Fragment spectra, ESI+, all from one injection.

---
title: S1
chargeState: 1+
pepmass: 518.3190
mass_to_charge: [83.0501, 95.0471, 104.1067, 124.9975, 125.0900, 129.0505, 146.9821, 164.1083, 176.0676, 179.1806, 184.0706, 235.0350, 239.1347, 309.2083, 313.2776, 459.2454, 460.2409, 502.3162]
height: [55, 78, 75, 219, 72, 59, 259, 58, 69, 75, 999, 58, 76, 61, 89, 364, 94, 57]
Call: Composition C24H50NNaO7P+; not identified further. Likely class: Glycerophospholipids. Retention 400 s.
Annotated peaks: 460.2409: C20H40NNaO7P+ loss of C4H10; 459.2454: C21H41NaO7P+ loss of C3H9N; 146.9821: C4H4O4P+; 129.0505: C4H10NaO3+; 104.1067: C5H14NO+

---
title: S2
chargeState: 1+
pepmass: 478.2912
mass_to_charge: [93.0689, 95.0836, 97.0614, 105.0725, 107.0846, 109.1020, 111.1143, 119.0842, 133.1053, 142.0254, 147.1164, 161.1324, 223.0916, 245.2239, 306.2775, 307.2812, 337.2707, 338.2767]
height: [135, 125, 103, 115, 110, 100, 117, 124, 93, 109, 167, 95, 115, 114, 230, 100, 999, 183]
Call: Level 3: LPE 18:2 | C23H44NO7P | [M+H]+. Retention 386 s.
Annotated peaks: 337.2707: C21H37O3+; 306.2775: C20H36NO+; 245.2239: C18H29+; 161.1324: C12H17+; 147.1164: C11H15+; 142.0254: C2H9NO4P+; 119.0842: C9H11+; 107.0846: C8H11+; 95.0836: C7H11+; 93.0689: C7H9+

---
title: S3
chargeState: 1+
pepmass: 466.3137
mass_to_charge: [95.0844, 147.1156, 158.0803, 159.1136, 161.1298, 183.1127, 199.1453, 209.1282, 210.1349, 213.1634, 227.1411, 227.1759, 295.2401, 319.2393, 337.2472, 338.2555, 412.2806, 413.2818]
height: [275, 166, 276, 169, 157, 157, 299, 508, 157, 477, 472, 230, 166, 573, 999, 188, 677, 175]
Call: Level 2: glycocholic acid | C26H43NO6 | [M+H]+ | CC(CCC(=O)NCC(=O)O)C1CCC2C3C(O)CC4CC(O)CCC4(C)C3CC(O)C12C. Class: Lipids and lipid-like molecules > Steroids and steroid derivatives. Retention 300 s.
Annotated peaks: 412.2806: C26H38NO3+ loss of 3 H2O; 337.2472: C24H33O+; 319.2393: C24H31+; 227.1759: C17H23+; 227.1411: C16H19O+; 213.1634: C16H21+; 199.1453: C15H19+; 161.1298: C12H17+; 158.0803: C7H12NO3+; 147.1156: C11H15+

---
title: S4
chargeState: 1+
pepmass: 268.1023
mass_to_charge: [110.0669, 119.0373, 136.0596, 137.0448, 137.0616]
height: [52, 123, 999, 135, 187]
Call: C10H13N5O4, seen as [M+H]+; assigned to Adenosine, Nc1ncnc2c1ncn2C1OC(CO)C(O)C1O. Likely class: Purine nucleosides. Retention 28 s.
Ranked candidates for C10H13N5O4 [M+H]+: Adenosine, Nc1ncnc2c1ncn2C1OC(CO)C(O)C1O 0.91; none of these 0.09
Annotated peaks: 137.0448: C5H5N4O+

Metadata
MS platform: maXis
This injection: run type: blank; method: LC-MS maXis
Dataset: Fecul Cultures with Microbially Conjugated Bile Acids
Tags: Bile acid
